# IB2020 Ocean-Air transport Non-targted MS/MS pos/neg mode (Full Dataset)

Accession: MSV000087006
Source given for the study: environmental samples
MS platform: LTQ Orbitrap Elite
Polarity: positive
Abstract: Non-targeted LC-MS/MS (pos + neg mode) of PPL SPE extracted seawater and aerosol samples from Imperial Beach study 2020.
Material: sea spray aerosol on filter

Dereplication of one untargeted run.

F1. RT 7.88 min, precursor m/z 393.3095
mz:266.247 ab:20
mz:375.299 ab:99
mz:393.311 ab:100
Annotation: Main product ions: 375.299 C23H39N2O2+, 266.247 C17H32NO+. The ion is C23H41N2O3+.

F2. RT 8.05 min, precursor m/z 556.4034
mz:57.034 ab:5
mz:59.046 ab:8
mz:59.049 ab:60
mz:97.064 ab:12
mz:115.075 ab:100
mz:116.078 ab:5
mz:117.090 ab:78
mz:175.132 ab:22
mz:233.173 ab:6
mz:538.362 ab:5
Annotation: Assigned ions: 117.090 C6H13O2+, 115.075 C6H11O2+. Likely formula C27H54O10 ([M+NH4]+, ion C27H58NO10+).

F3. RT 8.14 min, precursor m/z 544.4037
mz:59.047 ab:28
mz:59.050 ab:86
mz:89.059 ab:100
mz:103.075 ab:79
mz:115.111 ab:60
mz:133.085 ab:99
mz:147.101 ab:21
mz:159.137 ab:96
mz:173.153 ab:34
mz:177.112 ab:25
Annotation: Peaks explained: 133.085 C6H13O3+, 89.059 C4H9O2+. Likely formula C26H54O10 ([M+NH4]+, ion C26H58NO10+). Class: Organooxygen compounds.

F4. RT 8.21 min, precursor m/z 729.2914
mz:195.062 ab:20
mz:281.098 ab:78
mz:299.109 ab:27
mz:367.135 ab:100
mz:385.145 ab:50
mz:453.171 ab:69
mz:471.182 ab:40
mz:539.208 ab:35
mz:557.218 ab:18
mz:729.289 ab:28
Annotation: Fragments: 453.171 C20H30NaO10+, 385.145 C16H26NaO9+, 367.135 C16H24NaO8+, 281.098 C12H18NaO6+. Likely formula C32H50O17 ([M+Na]+, ion C32H50NaO17+). Class: Carboxylic acids and derivatives.
Chance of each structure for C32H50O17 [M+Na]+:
- CC(O)CC(=O)OC(C)CC(=O)OC(C)CC(=O)OC(C)CC(=O)OC(C)CC(=O)OC(C)CC(=O)OC(C)CC(=O)OC(C)CC(=O)O (in silico): 0.23
- something else: 0.77

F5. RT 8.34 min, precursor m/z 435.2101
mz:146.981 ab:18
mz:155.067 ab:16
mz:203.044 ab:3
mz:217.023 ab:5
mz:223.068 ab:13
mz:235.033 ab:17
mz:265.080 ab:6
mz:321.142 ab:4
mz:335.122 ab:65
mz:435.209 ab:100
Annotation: Fragment formulas: 335.122 C12H25NaO7P+, 235.033 C6H13NaO6P+, 155.067 C6H12NaO3+, 146.981 C2H5NaO4P+. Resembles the [M+Na]+ spectrum of a known compound (CCCCOCCOP(=O)(OCCOCCCC)OCCOCCC(C)O, m/z 437.2275); the precursor differs by -H2. So [M+Na]+ of C18H37O8P. Reads as two fewer hydrogens (one more ring or double bond). Treat the relationship as a lead only.

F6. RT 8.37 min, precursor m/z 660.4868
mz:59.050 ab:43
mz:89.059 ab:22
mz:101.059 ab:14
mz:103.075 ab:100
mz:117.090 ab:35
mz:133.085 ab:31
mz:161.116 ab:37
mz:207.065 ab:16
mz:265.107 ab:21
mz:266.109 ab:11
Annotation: Assigned ions: 161.116 C8H17O3+, 103.075 C5H11O2+, 59.050 C3H7O+. Likely formula C32H66O12 ([M+NH4]+, ion C32H70NO12+).
Chance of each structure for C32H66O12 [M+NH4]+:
- CCOCC(O)COC(C)COC(C)COC(C)COC(C)COC(C)COC(C)COC(C)COC(C)COC(C)CO: 0.07
- CC(CO)OCC(C)OCC(C)OCC(C)OCC(C)OCC(C)OCC(C)OCC(C)OCC(C)OCC(C)OCCO (in silico): 0.06
- something else: 0.87

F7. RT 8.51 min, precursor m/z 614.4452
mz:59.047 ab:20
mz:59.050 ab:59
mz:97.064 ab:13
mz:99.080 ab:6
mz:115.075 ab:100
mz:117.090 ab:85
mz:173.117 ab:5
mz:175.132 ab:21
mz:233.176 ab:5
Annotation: Assigned ions: 175.132 C9H19O3+, 117.090 C6H13O2+, 115.075 C6H11O2+, 59.050 C3H7O+. Likely formula C30H60O11 ([M+NH4]+, ion C30H64NO11+). Class: Organooxygen compounds.

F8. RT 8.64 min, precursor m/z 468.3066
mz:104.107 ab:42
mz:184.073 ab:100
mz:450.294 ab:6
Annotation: Main product ions: 184.073 C5H15NO4P+, 104.107 C5H14NO+. The ion is C22H47NO7P+. Class: Glycerophospholipids.

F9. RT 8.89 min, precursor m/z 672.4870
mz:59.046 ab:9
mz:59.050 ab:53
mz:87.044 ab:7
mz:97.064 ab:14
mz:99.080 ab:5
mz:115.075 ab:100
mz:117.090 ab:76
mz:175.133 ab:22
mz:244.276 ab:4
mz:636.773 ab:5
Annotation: Fragments: 117.090 C6H13O2+, 115.075 C6H11O2+. Likely formula C33H66O12 ([M+NH4]+, ion C33H70NO12+).

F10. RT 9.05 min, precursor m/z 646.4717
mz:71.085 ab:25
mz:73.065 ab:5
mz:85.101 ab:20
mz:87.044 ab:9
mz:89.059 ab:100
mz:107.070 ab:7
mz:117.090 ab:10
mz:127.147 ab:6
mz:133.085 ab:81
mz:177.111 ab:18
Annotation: Peaks explained: 177.111 C8H17O4+, 133.085 C6H13O3+, 117.090 C6H13O2+, 89.059 C4H9O2+, 85.101 C6H13+, 71.085 C5H11+. Likely formula C31H64O12 ([M+NH4]+, ion C31H68NO12+). Class: Organooxygen compounds.
Chance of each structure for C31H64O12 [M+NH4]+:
- CCCCCCCCCOCCOCCOCCOCCOCCOCCOCCOCCOCCOCCOCCO: 0.45
- something else: 0.55

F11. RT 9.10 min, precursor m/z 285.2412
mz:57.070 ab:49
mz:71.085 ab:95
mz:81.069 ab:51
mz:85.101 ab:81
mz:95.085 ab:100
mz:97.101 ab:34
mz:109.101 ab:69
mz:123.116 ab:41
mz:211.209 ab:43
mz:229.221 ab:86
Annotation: Fragments: 109.101 C8H13+, 95.085 C7H11+, 85.101 C6H13+, 71.085 C5H11+. [M+H-H2O]+ of MG 14:0, C17H34O4; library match, given at the level the spectrum supports. Compound class: monoacylglycerol.

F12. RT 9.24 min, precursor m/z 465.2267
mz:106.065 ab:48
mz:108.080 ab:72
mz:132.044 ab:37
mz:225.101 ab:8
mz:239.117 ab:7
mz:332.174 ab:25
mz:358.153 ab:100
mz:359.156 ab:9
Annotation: Fragment formulas: 358.153 C22H20N3O2+, 108.080 C7H10N+, 106.065 C7H8N+. Likely formula C29H28N4O2 ([M+H]+, ion C29H29N4O2+). Class: Benzene and substituted derivatives.
Chance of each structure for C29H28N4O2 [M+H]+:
- Cc1ccc(NC(=O)Nc2ccc(Cc3ccc(NC(=O)Nc4ccc(C)cc4)cc3)cc2)cc1: 0.30
- Cc1cccc(NC(=O)Nc2ccc(Cc3ccc(NC(=O)Nc4cccc(C)c4)cc3)cc2)c1: 0.22
- Cc1ccccc1NC(=O)Nc1ccc(Cc2ccc(NC(=O)Nc3ccccc3C)cc2)cc1: 0.07
- something else: 0.41

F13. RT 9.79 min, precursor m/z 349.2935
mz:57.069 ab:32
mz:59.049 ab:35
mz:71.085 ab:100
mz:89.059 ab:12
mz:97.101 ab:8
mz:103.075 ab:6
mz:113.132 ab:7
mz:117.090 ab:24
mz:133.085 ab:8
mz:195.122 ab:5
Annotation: Main product ions: 117.090 C6H13O2+, 113.132 C8H17+, 97.101 C7H13+, 71.085 C5H11+, 59.049 C3H7O+, 57.069 C4H9+. Likely formula C19H40O5 ([M+H]+, ion C19H41O5+). Class: Organooxygen compounds.

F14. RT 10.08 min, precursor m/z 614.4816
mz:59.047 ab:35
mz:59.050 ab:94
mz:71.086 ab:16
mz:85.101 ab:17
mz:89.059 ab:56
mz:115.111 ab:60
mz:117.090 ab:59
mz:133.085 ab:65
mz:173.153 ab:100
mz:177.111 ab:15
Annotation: Fragments: 173.153 C10H21O2+, 133.085 C6H13O3+, 117.090 C6H13O2+, 115.111 C7H15O+, 89.059 C4H9O2+, 59.050 C3H7O+. Likely formula C31H64O10 ([M+NH4]+, ion C31H68NO10+). Class: Organooxygen compounds.

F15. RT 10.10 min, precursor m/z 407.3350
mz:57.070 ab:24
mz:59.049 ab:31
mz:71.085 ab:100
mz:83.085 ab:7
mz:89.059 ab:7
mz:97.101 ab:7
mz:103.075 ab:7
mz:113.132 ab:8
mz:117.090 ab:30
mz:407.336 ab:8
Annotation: Assigned ions: 117.090 C6H13O2+, 113.132 C8H17+, 103.075 C5H11O2+, 71.085 C5H11+, 59.049 C3H7O+, 57.070 C4H9+. Likely formula C22H46O6 ([M+H]+, ion C22H47O6+). Class: Organooxygen compounds.
Chance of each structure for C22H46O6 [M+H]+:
- Laureth-5, CCCCCCCCCCCCOCCOCCOCCOCCOCCO: 0.14
- CCCCCCCCC(C)CCOCCOCCOCCOCCOCCO: 0.04
- something else: 0.82

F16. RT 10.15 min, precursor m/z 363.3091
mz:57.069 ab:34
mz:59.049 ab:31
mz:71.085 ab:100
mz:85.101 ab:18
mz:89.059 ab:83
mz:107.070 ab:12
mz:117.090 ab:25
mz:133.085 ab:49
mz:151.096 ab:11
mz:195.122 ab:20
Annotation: Peaks explained: 71.085 C5H11+, 59.049 C3H7O+, 57.069 C4H9+. Likely formula C20H42O5 ([M+H]+, ion C20H43O5+). Class: Organooxygen compounds.
Chance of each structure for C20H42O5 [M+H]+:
- CCCCC(CC)COCC(C)OCC(C)OCC(C)OCC(C)O: 0.17
- CCCCCCCCOCC(C)OCC(C)OCC(C)OCC(C)O: 0.14
- 3,6,9,12-Tetraoxatetracosan-1-ol, CCCCCCCCCCCCOCCOCCOCCOCCO: 0.07
- 2-[2-[2-(2-octoxypropoxy)propoxy]propoxy]propan-1-ol, CCCCCCCCOC(C)COC(C)COC(C)COC(C)CO: 0.04
- CCCCC(CC)COC(C)COC(C)COC(C)COC(C)CO: 0.03
- something else: 0.55

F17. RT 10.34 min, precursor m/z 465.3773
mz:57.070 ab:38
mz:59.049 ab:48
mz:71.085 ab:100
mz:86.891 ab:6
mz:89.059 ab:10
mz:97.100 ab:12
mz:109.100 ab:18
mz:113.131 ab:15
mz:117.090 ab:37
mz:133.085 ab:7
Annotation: Fragments: 117.090 C6H13O2+, 113.131 C8H17+, 109.100 C8H13+, 71.085 C5H11+, 59.049 C3H7O+, 57.070 C4H9+. Likely formula C25H52O7 ([M+H]+, ion C25H53O7+). Class: Organooxygen compounds.

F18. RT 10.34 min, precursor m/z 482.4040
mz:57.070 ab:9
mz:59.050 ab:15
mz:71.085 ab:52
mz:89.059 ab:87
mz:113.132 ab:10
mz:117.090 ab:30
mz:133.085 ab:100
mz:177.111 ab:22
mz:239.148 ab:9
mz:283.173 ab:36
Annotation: Main product ions: 283.173 C12H27O7+, 239.148 C10H23O6+, 117.090 C6H13O2+, 113.132 C8H17+, 71.085 C5H11+, 59.050 C3H7O+. Likely formula C25H52O7 ([M+NH4]+, ion C25H56NO7+). Class: Organooxygen compounds.
Chance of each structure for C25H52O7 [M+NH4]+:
- CCCCCCCCCCCCCOCCOCCOCCOCCOCCOCCO: 0.30
- CC(C)CCCCCCCCCCOCCOCCOCCOCCOCCOCCO: 0.11
- something else: 0.59

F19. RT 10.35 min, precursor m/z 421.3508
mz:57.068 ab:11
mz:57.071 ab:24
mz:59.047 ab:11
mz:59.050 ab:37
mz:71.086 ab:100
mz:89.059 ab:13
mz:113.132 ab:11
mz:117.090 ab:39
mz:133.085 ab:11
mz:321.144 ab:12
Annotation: Fragments: 117.090 C6H13O2+, 113.132 C8H17+, 71.086 C5H11+, 59.050 C3H7O+, 57.071 C4H9+. Likely formula C23H48O6 ([M+H]+, ion C23H49O6+). Class: Organooxygen compounds.
Chance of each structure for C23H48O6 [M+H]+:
- CCCCCCCCOCC(C)OCC(C)OCC(C)OCC(C)OCC(C)O (in silico): 0.06
- CCCCCCCCOC(C)COC(C)COC(C)COC(C)COC(C)CO: 0.05
- CCCCC(CC)COCC(C)OCC(C)OCC(C)OCC(C)OCC(C)O (in silico): 0.04
- something else: 0.85

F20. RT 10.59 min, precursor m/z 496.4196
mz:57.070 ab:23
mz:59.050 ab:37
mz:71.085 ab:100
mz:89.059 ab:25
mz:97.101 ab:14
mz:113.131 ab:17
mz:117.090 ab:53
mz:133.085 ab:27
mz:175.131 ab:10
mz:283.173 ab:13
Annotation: Assigned ions: 117.090 C6H13O2+, 113.131 C8H17+, 97.101 C7H13+, 71.085 C5H11+, 59.050 C3H7O+, 57.070 C4H9+. Likely formula C26H54O7 ([M+NH4]+, ion C26H58NO7+). Class: Organooxygen compounds.
Chance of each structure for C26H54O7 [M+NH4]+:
- CCCCCCCCOCC(C)OCC(C)OCC(C)OCC(C)OCC(C)OCC(C)O (in silico): 0.14
- CCCCC(CC)COCC(C)OCC(C)OCC(C)OCC(C)OCC(C)OCC(C)O (in silico): 0.06
- CCCCCCCCOC(C)COC(C)COC(C)COC(C)COC(C)COC(C)CO: 0.04
- something else: 0.76

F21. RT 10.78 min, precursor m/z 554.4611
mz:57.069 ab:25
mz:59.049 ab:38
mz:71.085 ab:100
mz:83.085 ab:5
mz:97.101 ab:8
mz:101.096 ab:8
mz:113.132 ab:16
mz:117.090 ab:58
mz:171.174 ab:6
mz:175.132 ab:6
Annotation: Assigned ions: 117.090 C6H13O2+, 71.085 C5H11+, 59.049 C3H7O+. Likely formula C29H60O8 ([M+NH4]+, ion C29H64NO8+). Class: Organooxygen compounds.
Chance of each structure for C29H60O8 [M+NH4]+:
- CCCCCCCCOCC(C)OCC(C)OCC(C)OCC(C)OCC(C)OCC(C)OCC(C)O (in silico): 0.14
- CCCCC(CC)COCC(C)OCC(C)OCC(C)OCC(C)OCC(C)OCC(C)OCC(C)O (in silico): 0.06
- something else: 0.80

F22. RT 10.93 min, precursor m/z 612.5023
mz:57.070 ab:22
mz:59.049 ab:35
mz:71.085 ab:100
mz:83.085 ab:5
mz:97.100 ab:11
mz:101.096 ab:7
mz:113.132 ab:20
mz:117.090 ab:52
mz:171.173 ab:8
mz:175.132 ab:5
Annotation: Assigned ions: 117.090 C6H13O2+, 71.085 C5H11+. Likely formula C32H66O9 ([M+NH4]+, ion C32H70NO9+). Class: Organooxygen compounds.
Chance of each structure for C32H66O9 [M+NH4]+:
- CCCCCCCCOCC(C)OCC(C)OCC(C)OCC(C)OCC(C)OCC(C)OCC(C)OCC(C)O (in silico): 0.11
- CCCCC(CC)COCC(C)OCC(C)OCC(C)OCC(C)OCC(C)OCC(C)OCC(C)OCC(C)O (in silico): 0.05
- something else: 0.84

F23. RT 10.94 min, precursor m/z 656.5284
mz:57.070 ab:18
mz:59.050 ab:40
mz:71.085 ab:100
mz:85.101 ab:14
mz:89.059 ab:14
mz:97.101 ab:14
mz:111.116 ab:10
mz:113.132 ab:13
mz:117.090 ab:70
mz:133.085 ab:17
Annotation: Fragment formulas: 117.090 C6H13O2+, 97.101 C7H13+, 85.101 C6H13+, 71.085 C5H11+, 59.050 C3H7O+, 57.070 C4H9+. Likely formula C34H70O10 ([M+NH4]+, ion C34H74NO10+). Class: Organooxygen compounds.

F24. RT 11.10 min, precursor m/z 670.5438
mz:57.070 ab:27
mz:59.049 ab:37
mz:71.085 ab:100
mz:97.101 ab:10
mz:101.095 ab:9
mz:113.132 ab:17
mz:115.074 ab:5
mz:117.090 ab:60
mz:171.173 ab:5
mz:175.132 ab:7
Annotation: Fragment formulas: 117.090 C6H13O2+, 71.085 C5H11+. Likely formula C35H72O10 ([M+NH4]+, ion C35H76NO10+). Class: Organooxygen compounds.
Chance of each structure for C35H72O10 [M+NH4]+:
- CCCCCCCCOCC(C)OCC(C)OCC(C)OCC(C)OCC(C)OCC(C)OCC(C)OCC(C)OCC(C)O (in silico): 0.16
- something else: 0.84

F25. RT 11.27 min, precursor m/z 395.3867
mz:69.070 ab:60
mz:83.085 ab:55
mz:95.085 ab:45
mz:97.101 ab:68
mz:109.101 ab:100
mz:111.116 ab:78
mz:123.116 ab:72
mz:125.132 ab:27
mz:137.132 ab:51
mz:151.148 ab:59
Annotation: Likely formula C26H50O2 ([M+H]+, ion C26H51O2+).

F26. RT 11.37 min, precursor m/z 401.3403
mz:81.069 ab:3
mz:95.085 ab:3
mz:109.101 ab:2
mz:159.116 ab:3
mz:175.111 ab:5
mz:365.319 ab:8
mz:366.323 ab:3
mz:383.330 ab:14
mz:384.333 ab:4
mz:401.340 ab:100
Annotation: Peaks explained: 383.330 C27H43O+, 365.319 C27H41+, 175.111 C12H15O+, 159.116 C12H15+, 95.085 C7H11+, 81.069 C6H9+. The ion is C27H45O2+. Class: Steroids and steroid derivatives.

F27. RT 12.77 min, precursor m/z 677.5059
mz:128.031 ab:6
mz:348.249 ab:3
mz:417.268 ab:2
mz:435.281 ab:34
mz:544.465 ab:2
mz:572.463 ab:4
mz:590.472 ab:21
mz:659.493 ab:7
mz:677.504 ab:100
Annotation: Peaks explained: 590.472 C34H65NNaO5+, 435.281 C22H40N2NaO5+. Likely formula C37H70N2O7 ([M+Na]+, ion C37H70N2NaO7+). Class: Carboxylic acids and derivatives.
Chance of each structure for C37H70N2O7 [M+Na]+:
- CC(C)CCCCCCCCCCCC(=O)OC(CCCCCCCCCCCC(C)C)CC(=O)NCC(=O)NC(CO)C(=O)O: 0.48
- NAGlySer 15:0/17:0, CCCCCCCCCCCCCCC(=O)OC(CCCCCCCC)CCCCCCCC(=O)NCC(=O)NC(CO)C(=O)O: 0.07
- CCCC(C)CCCCCCCCCC(CC(=O)NCC(=O)NC(CO)C(=O)O)OC(=O)CCCCCCCCCCCC(C)C: 0.05
- something else: 0.40

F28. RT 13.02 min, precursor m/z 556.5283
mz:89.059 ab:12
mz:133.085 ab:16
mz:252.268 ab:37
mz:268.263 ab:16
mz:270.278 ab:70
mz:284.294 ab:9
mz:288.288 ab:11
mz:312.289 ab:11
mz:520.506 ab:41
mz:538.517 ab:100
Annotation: Main product ions: 538.517 C34H68NO3+, 520.506 C34H66NO2+, 312.289 C19H38NO2+, 270.278 C17H36NO+, 268.263 C17H34NO+, 252.268 C17H34N+. Likely formula C34H69NO4 ([M+H]+, ion C34H70NO4+). Class: Sphingolipids.

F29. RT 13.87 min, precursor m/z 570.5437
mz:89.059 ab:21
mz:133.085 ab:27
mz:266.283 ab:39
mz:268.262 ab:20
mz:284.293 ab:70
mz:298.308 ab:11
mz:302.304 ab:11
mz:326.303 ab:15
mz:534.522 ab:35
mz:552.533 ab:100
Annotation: Main product ions: 552.533 C35H70NO3+, 534.522 C35H68NO2+, 284.293 C18H38NO+, 266.283 C18H36N+. Likely formula C35H71NO4 ([M+H]+, ion C35H72NO4+).
